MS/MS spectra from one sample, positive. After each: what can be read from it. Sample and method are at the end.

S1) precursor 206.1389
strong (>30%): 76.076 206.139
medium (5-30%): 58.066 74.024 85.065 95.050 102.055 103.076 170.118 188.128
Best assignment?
[M+H]+, C9H19NO4, CC(C)(CO)C(O)C(=O)NCCCO, Dexpanthenol [level 2]. (Lipids and lipid-like molecules > Fatty Acyls). Retention 0.5 min.
Assigned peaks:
  m/z 58.066 C3H8N+
  m/z 74.024 C2H4NO2+
  m/z 76.076 C3H10NO+
  m/z 85.065 C5H9O+
  m/z 95.050 C6H7O+
  m/z 102.055 C4H8NO2+ from *C(=O)NCCCO
  m/z 103.076 C5H11O2+ from *C(O)C(C)(C)CO
  m/z 170.118 C9H16NO2+ (loss of 2 H2O)
  m/z 188.128 C9H18NO3+ (loss of H2O)
  m/z 206.139 C9H20NO4+ (precursor)

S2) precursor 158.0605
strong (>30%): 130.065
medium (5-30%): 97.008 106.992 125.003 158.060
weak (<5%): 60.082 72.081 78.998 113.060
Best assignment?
The ion is C10H8NO+. Class: Indoles and derivatives. May be an in-source fragment. Retention 1.9 min.
Assigned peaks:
  m/z 130.065 C9H8N+ (loss of CO)
  m/z 158.060 C10H8NO+ (precursor)

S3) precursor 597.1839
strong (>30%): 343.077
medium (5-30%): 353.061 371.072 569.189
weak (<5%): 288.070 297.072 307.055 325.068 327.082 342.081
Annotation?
Formula only (level 4): C23H31F3N4O9S, [M+H]+. Retention 1.9 min.
Assigned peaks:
  m/z 569.189 C22H32F3N4O8S+ (loss of CO)

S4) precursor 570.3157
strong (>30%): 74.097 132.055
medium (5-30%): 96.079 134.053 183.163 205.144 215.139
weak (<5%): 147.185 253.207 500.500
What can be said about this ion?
No confident match or formula. Retention 3.1 min.

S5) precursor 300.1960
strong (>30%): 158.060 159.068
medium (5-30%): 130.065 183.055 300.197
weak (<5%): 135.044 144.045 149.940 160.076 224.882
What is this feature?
The ion is C19H26NO2+. Retention 3.9 min.
Assigned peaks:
  m/z 130.065 C9H8N+
  m/z 158.060 C10H8NO+
  m/z 159.068 C10H9NO+•
  m/z 300.197 C19H26NO2+ (precursor)

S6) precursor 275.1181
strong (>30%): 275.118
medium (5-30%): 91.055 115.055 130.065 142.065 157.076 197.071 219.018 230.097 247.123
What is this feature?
Likely formula C18H14N2O ([M+H]+, ion C18H15N2O+). Retention 4.6 min.
Assigned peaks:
  m/z 91.055 C7H7+
  m/z 115.055 C9H7+
  m/z 130.065 C9H8N+
  m/z 142.065 C10H8N+
  m/z 157.076 C10H9N2+
  m/z 197.071 C12H9N2O+ (loss of C6H6)
  m/z 230.097 C17H12N+ (loss of CH3NO)
  m/z 247.123 C17H15N2+ (loss of CO)
  m/z 275.118 C18H15N2O+ (precursor)

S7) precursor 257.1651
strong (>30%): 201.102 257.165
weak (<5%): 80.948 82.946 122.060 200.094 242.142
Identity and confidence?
Likely formula C16H20N2O ([M+H]+, ion C16H21N2O+). Retention 4.8 min.
Assigned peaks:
  m/z 201.102 C12H13N2O+ (loss of C4H8)
  m/z 257.165 C16H21N2O+ (precursor)

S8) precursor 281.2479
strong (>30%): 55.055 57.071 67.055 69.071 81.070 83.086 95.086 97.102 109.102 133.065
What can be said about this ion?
The ion is C18H33O2+. Retention 4.8 min.
Assigned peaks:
  m/z 55.055 C4H7+
  m/z 57.071 C4H9+
  m/z 67.055 C5H7+
  m/z 69.071 C5H9+
  m/z 81.070 C6H9+
  m/z 83.086 C6H11+
  m/z 95.086 C7H11+
  m/z 97.102 C7H13+
  m/z 109.102 C8H13+

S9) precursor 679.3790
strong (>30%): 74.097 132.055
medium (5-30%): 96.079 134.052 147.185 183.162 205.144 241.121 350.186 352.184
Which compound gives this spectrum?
Not annotated. Retention 4.9 min.

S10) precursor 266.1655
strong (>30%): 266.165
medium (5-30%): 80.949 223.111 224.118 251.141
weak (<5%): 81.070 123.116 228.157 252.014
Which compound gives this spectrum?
Likely formula C17H19N3 ([M+H]+, ion C17H20N3+). Retention 4.9 min.
Assigned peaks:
  m/z 81.070 C6H9+
  m/z 223.111 C14H13N3+•
  m/z 224.118 C14H14N3+ (loss of C3H6)
  m/z 251.141 C16H17N3+•
  m/z 266.165 C17H20N3+ (precursor)

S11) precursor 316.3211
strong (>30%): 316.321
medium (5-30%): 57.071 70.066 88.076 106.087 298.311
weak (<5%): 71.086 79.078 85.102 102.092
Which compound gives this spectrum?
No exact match. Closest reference: Lauryldiethanolamine, CCCCCCCCCCCCN(CCO)CCO ([M+H]+ 274.2741), shifted by +42.0470 (+C3H6). So [M+H]+ of C19H41NO2. Likely change: C3H6 more (longer chain). The scaffold is a hypothesis. Retention 4.9 min.
Assigned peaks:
  m/z 57.071 C4H9+
  m/z 70.066 C4H8N+
  m/z 71.086 C5H11+
  m/z 85.102 C6H13+
  m/z 88.076 C4H10NO+
  m/z 102.092 C5H12NO+
  m/z 106.087 C4H12NO2+
  m/z 298.311 C19H40NO+ (loss of H2O)
  m/z 316.321 C19H42NO2+ (precursor)

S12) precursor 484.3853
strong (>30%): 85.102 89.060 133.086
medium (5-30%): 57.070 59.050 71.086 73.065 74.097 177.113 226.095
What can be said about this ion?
The ion is C24H54NO8+. Class: Organooxygen compounds. Retention 5.0 min.
Assigned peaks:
  m/z 57.070 C4H9+
  m/z 59.050 C3H7O+
  m/z 71.086 C5H11+
  m/z 73.065 C4H9O+
  m/z 85.102 C6H13+
  m/z 89.060 C4H9O2+
  m/z 133.086 C6H13O3+
  m/z 177.113 C8H17O4+

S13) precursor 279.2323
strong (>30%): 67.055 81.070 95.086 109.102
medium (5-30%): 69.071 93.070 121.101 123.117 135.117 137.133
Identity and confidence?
The ion is C18H31O2+. Class: Fatty Acyls. Retention 5.0 min.
Assigned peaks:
  m/z 67.055 C5H7+
  m/z 69.071 C5H9+
  m/z 81.070 C6H9+
  m/z 93.070 C7H9+
  m/z 95.086 C7H11+
  m/z 109.102 C8H13+
  m/z 121.101 C9H13+
  m/z 123.117 C9H15+
  m/z 135.117 C10H15+
  m/z 137.133 C10H17+

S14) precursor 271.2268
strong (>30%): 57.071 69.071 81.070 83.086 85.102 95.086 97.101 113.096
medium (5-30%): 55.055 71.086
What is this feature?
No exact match. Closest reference: FA 18:1;O2 ([M+H-H2O]+ 297.2424), shifted by -26.0157 (-C2H2). That gives C16H31O3+. Treat the relationship as a lead only. Retention 5.1 min.
Assigned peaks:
  m/z 55.055 C4H7+
  m/z 57.071 C4H9+
  m/z 69.071 C5H9+
  m/z 71.086 C5H11+
  m/z 81.070 C6H9+
  m/z 83.086 C6H11+
  m/z 85.102 C6H13+
  m/z 95.086 C7H11+
  m/z 97.101 C7H13+
  m/z 113.096 C7H13O+

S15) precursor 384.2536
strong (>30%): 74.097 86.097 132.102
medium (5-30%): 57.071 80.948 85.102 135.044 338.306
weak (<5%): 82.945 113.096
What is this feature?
Ion formula probably C24H34NO3+. Retention 5.1 min.
Assigned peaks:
  m/z 57.071 C4H9+
  m/z 74.097 C4H12N+
  m/z 85.102 C6H13+
  m/z 86.097 C5H12N+
  m/z 113.096 C7H13O+
  m/z 132.102 C6H14NO2+
  m/z 135.044 C8H7O2+

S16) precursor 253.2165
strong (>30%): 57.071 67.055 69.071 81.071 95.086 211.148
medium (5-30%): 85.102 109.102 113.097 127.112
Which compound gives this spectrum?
The ion is C16H29O2+. Class: Fatty Acyls. Retention 5.1 min.
Assigned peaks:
  m/z 57.071 C4H9+
  m/z 67.055 C5H7+
  m/z 69.071 C5H9+
  m/z 81.071 C6H9+
  m/z 85.102 C6H13+
  m/z 95.086 C7H11+
  m/z 109.102 C8H13+
  m/z 113.097 C7H13O+
  m/z 127.112 C8H15O+

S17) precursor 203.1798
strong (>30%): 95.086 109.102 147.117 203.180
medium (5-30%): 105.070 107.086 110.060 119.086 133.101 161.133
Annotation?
The ion is C15H23+. Retention 5.2 min.
Assigned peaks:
  m/z 95.086 C7H11+
  m/z 105.070 C8H9+ (loss of C7H14)
  m/z 107.086 C8H11+ (loss of C7H12)
  m/z 109.102 C8H13+ (loss of C7H10)
  m/z 119.086 C9H11+ (loss of C6H12)
  m/z 133.101 C10H13+ (loss of C5H10)
  m/z 147.117 C11H15+ (loss of C4H8)
  m/z 161.133 C12H17+ (loss of C3H6)
  m/z 203.180 C15H23+ (precursor)

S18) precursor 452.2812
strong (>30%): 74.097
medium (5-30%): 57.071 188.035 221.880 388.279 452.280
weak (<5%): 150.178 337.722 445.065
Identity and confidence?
Likely formula C23H43NO4S ([M+Na]+, ion C23H43NNaO4S+). Class: Carboxylic acids and derivatives. Another ion of the same compound would help confirm this. Retention 5.3 min.
Assigned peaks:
  m/z 57.071 C4H9+
  m/z 74.097 C4H12N+
  m/z 452.280 C23H43NNaO4S+ (precursor)

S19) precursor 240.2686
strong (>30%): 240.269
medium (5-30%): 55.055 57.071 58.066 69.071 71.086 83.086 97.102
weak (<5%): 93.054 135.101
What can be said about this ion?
Likely formula C16H33N ([M+H]+, ion C16H34N+). Retention 5.4 min.
Assigned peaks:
  m/z 55.055 C4H7+
  m/z 57.071 C4H9+
  m/z 58.066 C3H8N+
  m/z 69.071 C5H9+
  m/z 71.086 C5H11+
  m/z 83.086 C6H11+
  m/z 97.102 C7H13+
  m/z 240.269 C16H34N+ (precursor)
Structure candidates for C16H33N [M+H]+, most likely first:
  2-decyl-6-methylpiperidine, CCCCCCCCCCC1CCCC(C)N1 36%
  hexadec-7-en-1-amine, CCCCCCCCC=CCCCCCCN 9%
  none of these 55%

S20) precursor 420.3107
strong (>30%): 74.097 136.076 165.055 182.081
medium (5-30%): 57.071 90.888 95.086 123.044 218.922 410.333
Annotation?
Tentative: Tyr-C16:0 (C25H41NO4, [M+H]+), C(CCCCCCCCCCCC)CCC(=O)NC(Cc1ccc(O)cc1)C(=O)O, or a close isomer. Chain isomers are possible. Belongs to Organic acids and derivatives / Carboxylic acids and derivatives. Retention 5.4 min.
Assigned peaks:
  m/z 57.071 C4H9+
  m/z 95.086 C7H11+
  m/z 123.044 C7H7O2+
  m/z 136.076 C8H10NO+
  m/z 165.055 C9H9O3+
  m/z 182.081 C9H12NO3+

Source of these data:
Sample origin: Bacillus subtilis
Treatment: untreated control
Project: ChemProp2-Xenobiotic Metabolism
